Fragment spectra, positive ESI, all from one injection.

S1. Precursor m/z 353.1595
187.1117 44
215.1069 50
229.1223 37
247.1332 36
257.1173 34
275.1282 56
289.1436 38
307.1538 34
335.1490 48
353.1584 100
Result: Ion C18H25O7+, likely [M+H]+ of C18H24O7; structure open. RT = 6.5 min.
Peaks:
- 187.1117 C13H15O+
- 215.1069 C14H15O2+
- 229.1223 C15H17O2+
- 247.1332 C15H19O3+
- 257.1173 C16H17O3+ (C2H8O4 lost)
- 275.1282 C16H19O4+ (C2H6O3 lost)
- 289.1436 C17H21O4+ (CH2O2 + H2O lost)
- 307.1538 C17H23O5+ (CH2O2 lost)
- 335.1490 C18H23O6+ (H2O lost)
- 353.1584 C18H25O7+ precursor

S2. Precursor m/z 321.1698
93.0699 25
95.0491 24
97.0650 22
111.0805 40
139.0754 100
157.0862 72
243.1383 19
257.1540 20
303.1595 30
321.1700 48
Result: The ion is C18H25O5+. RT = 7.0 min.
Peaks:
- 93.0699 C7H9+
- 95.0491 C6H7O+
- 97.0650 C6H9O+
- 111.0805 C7H11O+
- 139.0754 C8H11O2+
- 157.0862 C8H13O3+
- 243.1383 C16H19O2+ (C2H6O3 lost)
- 257.1540 C17H21O2+ (CH2O2 + H2O lost)
- 303.1595 C18H23O4+ (H2O lost)
- 321.1700 C18H25O5+ precursor

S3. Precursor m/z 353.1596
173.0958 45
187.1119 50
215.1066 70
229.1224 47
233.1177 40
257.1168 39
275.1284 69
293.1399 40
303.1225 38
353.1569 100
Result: No annotation. RT = 6.9 min

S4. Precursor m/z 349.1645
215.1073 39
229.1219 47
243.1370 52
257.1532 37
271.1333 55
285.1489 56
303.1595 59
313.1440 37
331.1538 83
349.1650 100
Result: The ion is C19H25O6+. RT = 6.3 min.
Peaks:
- 215.1073 C14H15O2+
- 229.1219 C15H17O2+
- 257.1532 C17H21O2+ (C2H4O4 lost)
- 271.1333 C17H19O3+ (C2H6O3 lost)
- 285.1489 C18H21O3+ (CH2O2 + H2O lost)
- 303.1595 C18H23O4+ (CH2O2 lost)
- 313.1440 C19H21O4+ (2 H2O lost)
- 331.1538 C19H23O5+ (H2O lost)
- 349.1650 C19H25O6+ precursor

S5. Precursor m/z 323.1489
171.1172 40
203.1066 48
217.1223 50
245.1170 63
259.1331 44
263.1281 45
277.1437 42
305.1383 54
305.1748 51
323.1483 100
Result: Ion C17H23O6+, likely [M+H]+ of C17H22O6; structure open. RT = 6.6 min.
Peaks:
- 171.1172 C13H15+
- 203.1066 C13H15O2+
- 217.1223 C14H17O2+
- 245.1170 C15H17O3+ (C2H6O3 lost)
- 259.1331 C16H19O3+ (CH2O2 + H2O lost)
- 263.1281 C15H19O4+ (C2H4O2 lost)
- 277.1437 C16H21O4+ (CH2O2 lost)
- 305.1383 C17H21O5+ (H2O lost)
- 323.1483 C17H23O6+ precursor

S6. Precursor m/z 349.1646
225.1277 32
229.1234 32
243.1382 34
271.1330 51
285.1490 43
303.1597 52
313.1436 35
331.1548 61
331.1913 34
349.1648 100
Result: The ion is C19H25O6+. RT = 6.7 min.
Peaks:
- 225.1277 C16H17O+
- 243.1382 C16H19O2+
- 271.1330 C17H19O3+ (C2H6O3 lost)
- 285.1490 C18H21O3+ (CH2O2 + H2O lost)
- 303.1597 C18H23O4+ (CH2O2 lost)
- 313.1436 C19H21O4+ (2 H2O lost)
- 331.1548 C19H23O5+ (H2O lost)
- 349.1648 C19H25O6+ precursor

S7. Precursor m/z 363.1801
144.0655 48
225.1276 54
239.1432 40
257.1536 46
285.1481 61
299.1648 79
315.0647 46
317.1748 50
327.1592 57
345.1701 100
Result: Ion C20H27O6+, likely [M+H]+ of C20H26O6; structure open. RT = 6.5 min.
Peaks:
- 225.1276 C16H17O+
- 239.1432 C17H19O+
- 257.1536 C17H21O2+
- 285.1481 C18H21O3+ (C2H6O3 lost)
- 299.1648 C19H23O3+ (CH2O2 + H2O lost)
- 317.1748 C19H25O4+ (CH2O2 lost)
- 327.1592 C20H23O4+ (2 H2O lost)
- 345.1701 C20H25O5+ (H2O lost)

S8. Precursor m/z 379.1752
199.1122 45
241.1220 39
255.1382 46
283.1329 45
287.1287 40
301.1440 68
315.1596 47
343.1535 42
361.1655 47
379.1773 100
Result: Ion C20H27O7+, likely [M+H]+ of C20H26O7; structure open. RT = 6.2 min.
Peaks:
- 199.1122 C14H15O+
- 241.1220 C16H17O2+
- 255.1382 C17H19O2+
- 283.1329 C18H19O3+ (C2H8O4 lost)
- 287.1287 C17H19O4+ (C3H8O3 lost)
- 301.1440 C18H21O4+ (C2H6O3 lost)
- 315.1596 C19H23O4+ (CH2O2 + H2O lost)
- 343.1535 C20H23O5+ (2 H2O lost)
- 361.1655 C20H25O6+ (H2O lost)
- 379.1773 C20H27O7+ precursor

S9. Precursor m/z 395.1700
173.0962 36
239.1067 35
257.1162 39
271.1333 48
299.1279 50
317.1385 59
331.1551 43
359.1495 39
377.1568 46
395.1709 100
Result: Ion C20H27O8+, likely [M+H]+ of C20H26O8; structure open. RT = 6.5 min.
Peaks:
- 173.0962 C12H13O+
- 271.1333 C17H19O3+
- 299.1279 C18H19O4+ (C2H8O4 lost)
- 317.1385 C18H21O5+ (C2H6O3 lost)
- 359.1495 C20H23O6+ (2 H2O lost)
- 395.1709 C20H27O8+ precursor

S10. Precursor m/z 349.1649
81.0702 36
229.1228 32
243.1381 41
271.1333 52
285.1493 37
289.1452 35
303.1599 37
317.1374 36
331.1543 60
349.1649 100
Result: The ion is C19H25O6+. RT = 6.9 min.
Peaks:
- 81.0702 C6H9+
- 229.1228 C15H17O2+
- 243.1381 C16H19O2+
- 271.1333 C17H19O3+ (C2H6O3 lost)
- 285.1493 C18H21O3+ (CH2O2 + H2O lost)
- 303.1599 C18H23O4+ (CH2O2 lost)
- 317.1374 C18H21O5+ (CH4O lost)
- 331.1543 C19H23O5+ (H2O lost)
- 349.1649 C19H25O6+ precursor

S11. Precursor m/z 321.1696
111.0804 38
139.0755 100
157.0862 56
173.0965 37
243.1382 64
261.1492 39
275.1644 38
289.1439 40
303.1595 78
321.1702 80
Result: The ion is C18H25O5+. RT = 7.5 min.
Peaks:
- 111.0804 C7H11O+
- 139.0755 C8H11O2+
- 157.0862 C8H13O3+
- 173.0965 C12H13O+
- 243.1382 C16H19O2+ (C2H6O3 lost)
- 261.1492 C16H21O3+ (C2H4O2 lost)
- 275.1644 C17H23O3+ (CH2O2 lost)
- 289.1439 C17H21O4+ (CH4O lost)
- 303.1595 C18H23O4+ (H2O lost)
- 321.1702 C18H25O5+ precursor

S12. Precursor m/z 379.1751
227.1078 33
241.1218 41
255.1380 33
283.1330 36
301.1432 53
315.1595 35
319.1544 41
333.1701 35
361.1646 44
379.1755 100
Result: Ion C20H27O7+, likely [M+H]+ of C20H26O7; structure open. RT = 6.8 min.
Peaks:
- 241.1218 C16H17O2+
- 255.1380 C17H19O2+
- 283.1330 C18H19O3+ (C2H8O4 lost)
- 301.1432 C18H21O4+ (C2H6O3 lost)
- 315.1595 C19H23O4+ (CH2O2 + H2O lost)
- 319.1544 C18H23O5+ (C2H4O2 lost)
- 333.1701 C19H25O5+ (CH2O2 lost)
- 361.1646 C20H25O6+ (H2O lost)
- 379.1755 C20H27O7+ precursor

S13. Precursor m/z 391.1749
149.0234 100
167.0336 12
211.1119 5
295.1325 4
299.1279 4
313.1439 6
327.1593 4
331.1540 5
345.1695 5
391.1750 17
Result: Ion C21H27O7+, likely [M+H]+ of C21H26O7; structure open. RT = 6.8 min.
Peaks:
- 149.0234 C8H5O3+
- 167.0336 C8H7O4+
- 211.1119 C15H15O+
- 295.1325 C19H19O3+ (C2H8O4 lost)
- 299.1279 C18H19O4+ (C3H8O3 lost)
- 313.1439 C19H21O4+ (C2H6O3 lost)
- 327.1593 C20H23O4+ (CH2O2 + H2O lost)
- 331.1540 C19H23O5+ (C2H4O2 lost)
- 345.1695 C20H25O5+ (CH2O2 lost)
- 391.1750 C21H27O7+ precursor

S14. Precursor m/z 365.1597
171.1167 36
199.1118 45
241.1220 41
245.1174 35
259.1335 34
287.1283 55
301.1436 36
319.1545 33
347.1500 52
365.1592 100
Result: The ion is C19H25O7+. RT = 6.3 min.
Peaks:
- 171.1167 C13H15+
- 199.1118 C14H15O+
- 241.1220 C16H17O2+
- 245.1174 C15H17O3+
- 259.1335 C16H19O3+
- 287.1283 C17H19O4+ (C2H6O3 lost)
- 301.1436 C18H21O4+ (CH2O2 + H2O lost)
- 319.1545 C18H23O5+ (CH2O2 lost)
- 347.1500 C19H23O6+ (H2O lost)
- 365.1592 C19H25O7+ precursor

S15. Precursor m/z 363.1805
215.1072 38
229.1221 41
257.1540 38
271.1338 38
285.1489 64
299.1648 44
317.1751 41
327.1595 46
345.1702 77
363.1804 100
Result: Ion C20H27O6+, likely [M+H]+ of C20H26O6; structure open. RT = 6.9 min.
Peaks:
- 215.1072 C14H15O2+
- 229.1221 C15H17O2+
- 257.1540 C17H21O2+
- 271.1338 C17H19O3+ (C3H8O3 lost)
- 285.1489 C18H21O3+ (C2H6O3 lost)
- 299.1648 C19H23O3+ (CH2O2 + H2O lost)
- 317.1751 C19H25O4+ (CH2O2 lost)
- 327.1595 C20H23O4+ (2 H2O lost)
- 345.1702 C20H25O5+ (H2O lost)
- 363.1804 C20H27O6+ precursor

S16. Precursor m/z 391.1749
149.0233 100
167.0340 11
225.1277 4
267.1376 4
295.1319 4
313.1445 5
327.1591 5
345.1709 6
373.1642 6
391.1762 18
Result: Ion C21H27O7+, likely [M+H]+ of C21H26O7; structure open. RT = 6.3 min.
Peaks:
- 149.0233 C8H5O3+
- 167.0340 C8H7O4+
- 225.1277 C16H17O+
- 267.1376 C18H19O2+
- 313.1445 C19H21O4+ (C2H6O3 lost)
- 327.1591 C20H23O4+ (CH2O2 + H2O lost)
- 373.1642 C21H25O6+ (H2O lost)
- 391.1762 C21H27O7+ precursor

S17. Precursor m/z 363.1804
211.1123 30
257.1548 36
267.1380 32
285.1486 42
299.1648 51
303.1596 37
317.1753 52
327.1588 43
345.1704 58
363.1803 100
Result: Ion C20H27O6+, likely [M+H]+ of C20H26O6; structure open. RT = 7.0 min.
Peaks:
- 211.1123 C15H15O+
- 267.1380 C18H19O2+ (C2H8O4 lost)
- 285.1486 C18H21O3+ (C2H6O3 lost)
- 299.1648 C19H23O3+ (CH2O2 + H2O lost)
- 303.1596 C18H23O4+ (C2H4O2 lost)
- 317.1753 C19H25O4+ (CH2O2 lost)
- 327.1588 C20H23O4+ (2 H2O lost)
- 345.1704 C20H25O5+ (H2O lost)
- 363.1803 C20H27O6+ precursor

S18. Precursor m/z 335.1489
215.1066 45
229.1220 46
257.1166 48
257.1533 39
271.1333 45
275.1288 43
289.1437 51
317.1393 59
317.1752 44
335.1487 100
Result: The ion is C18H23O6+. RT = 6.3 min.
Peaks:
- 215.1066 C14H15O2+
- 229.1220 C15H17O2+
- 257.1166 C16H17O3+ (C2H6O3 lost)
- 257.1533 C17H21O2+ (CH2O4 lost)
- 271.1333 C17H19O3+ (CH2O2 + H2O lost)
- 275.1288 C16H19O4+ (C2H4O2 lost)
- 289.1437 C17H21O4+ (CH2O2 lost)
- 317.1393 C18H21O5+ (H2O lost)
- 335.1487 C18H23O6+ precursor

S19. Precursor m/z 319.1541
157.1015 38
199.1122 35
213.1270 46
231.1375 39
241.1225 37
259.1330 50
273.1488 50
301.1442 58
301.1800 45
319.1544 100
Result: The ion is C18H23O5+. RT = 6.9 min.
Peaks:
- 157.1015 C12H13+
- 199.1122 C14H15O+
- 213.1270 C15H17O+
- 231.1375 C15H19O2+ (C3H4O3 lost)
- 241.1225 C16H17O2+ (C2H6O3 lost)
- 259.1330 C16H19O3+ (C2H4O2 lost)
- 273.1488 C17H21O3+ (CH2O2 lost)
- 301.1442 C18H21O4+ (H2O lost)
- 319.1544 C18H23O5+ precursor

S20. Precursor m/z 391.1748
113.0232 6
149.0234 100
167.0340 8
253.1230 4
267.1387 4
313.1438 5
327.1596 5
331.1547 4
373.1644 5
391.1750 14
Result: The ion is C21H27O7+. RT = 6.4 min.
Peaks:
- 113.0232 C5H5O3+
- 149.0234 C8H5O3+
- 167.0340 C8H7O4+
- 253.1230 C17H17O2+
- 267.1387 C18H19O2+
- 313.1438 C19H21O4+ (C2H6O3 lost)
- 327.1596 C20H23O4+ (CH2O2 + H2O lost)
- 373.1644 C21H25O6+ (H2O lost)
- 391.1750 C21H27O7+ precursor

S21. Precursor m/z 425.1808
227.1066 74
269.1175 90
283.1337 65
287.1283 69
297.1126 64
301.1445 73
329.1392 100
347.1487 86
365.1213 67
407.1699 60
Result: Ion C21H29O9+, likely [M+H]+ of C21H28O9; structure open. RT = 6.3 min.
Peaks:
- 227.1066 C15H15O2+
- 283.1337 C18H19O3+
- 287.1283 C17H19O4+
- 297.1126 C18H17O4+
- 329.1392 C19H21O5+ (C2H8O4 lost)
- 347.1487 C19H23O6+ (C2H6O3 lost)
- 407.1699 C21H27O8+ (H2O lost)

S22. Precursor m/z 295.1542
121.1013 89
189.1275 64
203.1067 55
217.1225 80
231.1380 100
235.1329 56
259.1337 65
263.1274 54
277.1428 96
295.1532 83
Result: Ion C16H23O5+, likely [M+H]+ of C16H22O5; structure open. RT = 6.9 min.
Peaks:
- 121.1013 C9H13+
- 189.1275 C13H17O+
- 203.1067 C13H15O2+ (C3H8O3 lost)
- 217.1225 C14H17O2+ (C2H6O3 lost)
- 231.1380 C15H19O2+ (CH2O2 + H2O lost)
- 235.1329 C14H19O3+ (C2H4O2 lost)
- 259.1337 C16H19O3+ (2 H2O lost)
- 263.1274 C15H19O4+ (CH4O lost)
- 277.1428 C16H21O4+ (H2O lost)
- 295.1532 C16H23O5+ precursor

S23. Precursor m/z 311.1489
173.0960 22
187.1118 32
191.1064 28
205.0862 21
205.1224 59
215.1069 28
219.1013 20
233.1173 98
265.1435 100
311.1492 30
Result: Ion C16H23O6+, likely [M+H]+ of C16H22O6; structure open. RT = 6.5 min.
Peaks:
- 173.0960 C12H13O+
- 187.1118 C13H15O+
- 191.1064 C12H15O2+
- 205.0862 C12H13O3+
- 205.1224 C13H17O2+
- 215.1069 C14H15O2+ (C2H8O4 lost)
- 219.1013 C13H15O3+ (C3H8O3 lost)
- 233.1173 C14H17O3+ (C2H6O3 lost)
- 265.1435 C15H21O4+ (CH2O2 lost)
- 311.1492 C16H23O6+ precursor

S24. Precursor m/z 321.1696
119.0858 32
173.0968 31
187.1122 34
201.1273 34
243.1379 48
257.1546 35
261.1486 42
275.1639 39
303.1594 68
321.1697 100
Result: Ion C18H25O5+, likely [M+H]+ of C18H24O5; structure open. RT = 7.3 min.
Peaks:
- 119.0858 C9H11+
- 173.0968 C12H13O+
- 187.1122 C13H15O+
- 201.1273 C14H17O+
- 243.1379 C16H19O2+ (C2H6O3 lost)
- 257.1546 C17H21O2+ (CH2O2 + H2O lost)
- 261.1486 C16H21O3+ (C2H4O2 lost)
- 275.1639 C17H23O3+ (CH2O2 lost)
- 303.1594 C18H23O4+ (H2O lost)
- 321.1697 C18H25O5+ precursor

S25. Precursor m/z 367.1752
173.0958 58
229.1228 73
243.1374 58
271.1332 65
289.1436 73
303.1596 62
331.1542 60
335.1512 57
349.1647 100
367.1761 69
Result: Ion C19H27O7+, likely [M+H]+ of C19H26O7; structure open. RT = 6.5 min.
Peaks:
- 173.0958 C12H13O+
- 229.1228 C15H17O2+
- 243.1374 C16H19O2+
- 271.1332 C17H19O3+ (C2H8O4 lost)
- 289.1436 C17H21O4+ (C2H6O3 lost)
- 303.1596 C18H23O4+ (CH2O2 + H2O lost)
- 331.1542 C19H23O5+ (2 H2O lost)
- 349.1647 C19H25O6+ (H2O lost)
- 367.1761 C19H27O7+ precursor

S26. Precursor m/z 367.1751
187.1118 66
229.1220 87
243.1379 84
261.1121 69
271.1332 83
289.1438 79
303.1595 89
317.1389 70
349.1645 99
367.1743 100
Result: Ion C19H27O7+, likely [M+H]+ of C19H26O7; structure open. RT = 6.4 min.
Peaks:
- 187.1118 C13H15O+
- 229.1220 C15H17O2+
- 243.1379 C16H19O2+
- 261.1121 C15H17O4+
- 271.1332 C17H19O3+ (C2H8O4 lost)
- 289.1438 C17H21O4+ (C2H6O3 lost)
- 303.1595 C18H23O4+ (CH2O2 + H2O lost)
- 317.1389 C18H21O5+ (CH6O2 lost)
- 349.1645 C19H25O6+ (H2O lost)
- 367.1743 C19H27O7+ precursor

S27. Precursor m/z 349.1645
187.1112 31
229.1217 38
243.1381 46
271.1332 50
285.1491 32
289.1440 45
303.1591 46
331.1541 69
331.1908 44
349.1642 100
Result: The ion is C19H25O6+. RT = 7.1 min.
Peaks:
- 187.1112 C13H15O+
- 229.1217 C15H17O2+
- 243.1381 C16H19O2+
- 271.1332 C17H19O3+ (C2H6O3 lost)
- 285.1491 C18H21O3+ (CH2O2 + H2O lost)
- 289.1440 C17H21O4+ (C2H4O2 lost)
- 303.1591 C18H23O4+ (CH2O2 lost)
- 331.1541 C19H23O5+ (H2O lost)
- 349.1642 C19H25O6+ precursor

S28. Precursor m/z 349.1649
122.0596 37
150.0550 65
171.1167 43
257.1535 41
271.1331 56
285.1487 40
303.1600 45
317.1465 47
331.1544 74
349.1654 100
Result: The ion is C19H25O6+. RT = 6.2 min.
Peaks:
- 171.1167 C13H15+
- 257.1535 C17H21O2+ (C2H4O4 lost)
- 271.1331 C17H19O3+ (C2H6O3 lost)
- 285.1487 C18H21O3+ (CH2O2 + H2O lost)
- 303.1600 C18H23O4+ (CH2O2 lost)
- 331.1544 C19H23O5+ (H2O lost)
- 349.1654 C19H25O6+ precursor

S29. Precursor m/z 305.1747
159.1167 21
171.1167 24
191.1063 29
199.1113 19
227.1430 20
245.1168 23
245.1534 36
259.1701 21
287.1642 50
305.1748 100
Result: The ion is C18H25O4+. RT = 7.1 min.
Peaks:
- 159.1167 C12H15+
- 171.1167 C13H15+
- 191.1063 C12H15O2+
- 199.1113 C14H15O+
- 227.1430 C16H19O+ (C2H6O3 lost)
- 245.1168 C15H17O3+ (C3H8O lost)
- 245.1534 C16H21O2+ (C2H4O2 lost)
- 259.1701 C17H23O2+ (CH2O2 lost)
- 287.1642 C18H23O3+ (H2O lost)
- 305.1748 C18H25O4+ precursor

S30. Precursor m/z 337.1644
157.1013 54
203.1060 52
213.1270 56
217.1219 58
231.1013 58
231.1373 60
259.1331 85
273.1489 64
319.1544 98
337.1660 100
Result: The ion is C18H25O6+. RT = 6.3 min.
Peaks:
- 157.1013 C12H13+
- 203.1060 C13H15O2+
- 213.1270 C15H17O+
- 217.1219 C14H17O2+
- 231.1013 C14H15O3+
- 231.1373 C15H19O2+
- 259.1331 C16H19O3+ (C2H6O3 lost)
- 273.1489 C17H21O3+ (CH2O2 + H2O lost)
- 319.1544 C18H23O5+ (H2O lost)
- 337.1660 C18H25O6+ precursor

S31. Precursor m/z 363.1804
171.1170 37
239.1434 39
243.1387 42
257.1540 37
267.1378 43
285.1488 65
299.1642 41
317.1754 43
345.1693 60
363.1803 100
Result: Ion C20H27O6+, likely [M+H]+ of C20H26O6; structure open. RT = 7.3 min.
Peaks:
- 171.1170 C13H15+
- 239.1434 C17H19O+
- 243.1387 C16H19O2+
- 257.1540 C17H21O2+
- 267.1378 C18H19O2+ (C2H8O4 lost)
- 285.1488 C18H21O3+ (C2H6O3 lost)
- 299.1642 C19H23O3+ (CH2O2 + H2O lost)
- 317.1754 C19H25O4+ (CH2O2 lost)
- 345.1693 C20H25O5+ (H2O lost)
- 363.1803 C20H27O6+ precursor

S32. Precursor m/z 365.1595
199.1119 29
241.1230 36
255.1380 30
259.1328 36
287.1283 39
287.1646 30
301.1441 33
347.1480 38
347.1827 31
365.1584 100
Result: Ion C19H25O7+, likely [M+H]+ of C19H24O7; structure open. RT = 6.6 min.
Peaks:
- 199.1119 C14H15O+
- 241.1230 C16H17O2+
- 255.1380 C17H19O2+
- 259.1328 C16H19O3+
- 287.1283 C17H19O4+ (C2H6O3 lost)
- 287.1646 C18H23O3+ (CH2O4 lost)
- 301.1441 C18H21O4+ (CH2O2 + H2O lost)
- 347.1480 C19H23O6+ (H2O lost)
- 365.1584 C19H25O7+ precursor

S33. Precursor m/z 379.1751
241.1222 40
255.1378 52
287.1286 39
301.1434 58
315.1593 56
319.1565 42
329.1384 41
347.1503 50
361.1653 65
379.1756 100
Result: Ion C20H27O7+, likely [M+H]+ of C20H26O7; structure open. RT = 6.7 min.
Peaks:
- 241.1222 C16H17O2+
- 255.1378 C17H19O2+
- 287.1286 C17H19O4+ (C3H8O3 lost)
- 301.1434 C18H21O4+ (C2H6O3 lost)
- 315.1593 C19H23O4+ (CH2O2 + H2O lost)
- 329.1384 C19H21O5+ (CH6O2 lost)
- 361.1653 C20H25O6+ (H2O lost)
- 379.1756 C20H27O7+ precursor

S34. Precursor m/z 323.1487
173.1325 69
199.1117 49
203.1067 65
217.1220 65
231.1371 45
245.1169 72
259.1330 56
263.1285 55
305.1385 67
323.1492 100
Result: The ion is C17H23O6+. RT = 6.3 min.
Peaks:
- 173.1325 C13H17+
- 199.1117 C14H15O+
- 203.1067 C13H15O2+
- 217.1220 C14H17O2+
- 231.1371 C15H19O2+ (C2H4O4 lost)
- 245.1169 C15H17O3+ (C2H6O3 lost)
- 259.1330 C16H19O3+ (CH2O2 + H2O lost)
- 263.1285 C15H19O4+ (C2H4O2 lost)
- 305.1385 C17H21O5+ (H2O lost)
- 323.1492 C17H23O6+ precursor

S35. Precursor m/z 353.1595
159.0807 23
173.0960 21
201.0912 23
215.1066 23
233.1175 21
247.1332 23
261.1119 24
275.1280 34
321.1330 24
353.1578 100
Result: Ion C18H25O7+, likely [M+H]+ of C18H24O7; structure open. RT = 7.4 min.
Peaks:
- 159.0807 C11H11O+
- 173.0960 C12H13O+
- 201.0912 C13H13O2+
- 215.1066 C14H15O2+
- 233.1175 C14H17O3+
- 247.1332 C15H19O3+
- 261.1119 C15H17O4+ (C3H8O3 lost)
- 275.1280 C16H19O4+ (C2H6O3 lost)
- 321.1330 C17H21O6+ (CH4O lost)
- 353.1578 C18H25O7+ precursor

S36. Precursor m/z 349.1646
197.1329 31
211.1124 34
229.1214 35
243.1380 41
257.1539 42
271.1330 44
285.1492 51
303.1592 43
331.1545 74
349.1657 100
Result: The ion is C19H25O6+. RT = 6.4 min.
Peaks:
- 197.1329 C15H17+
- 211.1124 C15H15O+
- 229.1214 C15H17O2+
- 243.1380 C16H19O2+
- 257.1539 C17H21O2+ (C2H4O4 lost)
- 271.1330 C17H19O3+ (C2H6O3 lost)
- 285.1492 C18H21O3+ (CH2O2 + H2O lost)
- 303.1592 C18H23O4+ (CH2O2 lost)
- 331.1545 C19H23O5+ (H2O lost)
- 349.1657 C19H25O6+ precursor

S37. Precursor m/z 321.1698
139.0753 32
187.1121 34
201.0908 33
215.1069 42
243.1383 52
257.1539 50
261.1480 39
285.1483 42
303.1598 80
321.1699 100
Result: The ion is C18H25O5+. RT = 6.9 min.
Peaks:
- 139.0753 C8H11O2+
- 187.1121 C13H15O+
- 201.0908 C13H13O2+
- 215.1069 C14H15O2+
- 243.1383 C16H19O2+ (C2H6O3 lost)
- 257.1539 C17H21O2+ (CH2O2 + H2O lost)
- 261.1480 C16H21O3+ (C2H4O2 lost)
- 285.1483 C18H21O3+ (2 H2O lost)
- 303.1598 C18H23O4+ (H2O lost)
- 321.1699 C18H25O5+ precursor

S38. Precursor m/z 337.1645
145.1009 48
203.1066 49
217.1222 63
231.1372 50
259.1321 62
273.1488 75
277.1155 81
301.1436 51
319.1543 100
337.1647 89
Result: Ion C18H25O6+, likely [M+H]+ of C18H24O6; structure open. RT = 6.2 min.
Peaks:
- 145.1009 C11H13+
- 203.1066 C13H15O2+
- 217.1222 C14H17O2+
- 231.1372 C15H19O2+
- 259.1321 C16H19O3+ (C2H6O3 lost)
- 273.1488 C17H21O3+ (CH2O2 + H2O lost)
- 301.1436 C18H21O4+ (2 H2O lost)
- 319.1543 C18H23O5+ (H2O lost)
- 337.1647 C18H25O6+ precursor

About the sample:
Source given for the study: environmental samples
Acquired on: Q Exactive
Preparation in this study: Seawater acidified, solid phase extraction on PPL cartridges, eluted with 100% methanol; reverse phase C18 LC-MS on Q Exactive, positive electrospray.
This injection: method: C18 reverse phase, Q Exactive, positive ESI; extract: solid phase extraction (PPL), methanol; material: dissolved organic matter from seawater (PPL extract)
Study: Lab ETNP 2017 and 2018
Tags: DOM, marine metabolomes
Accession: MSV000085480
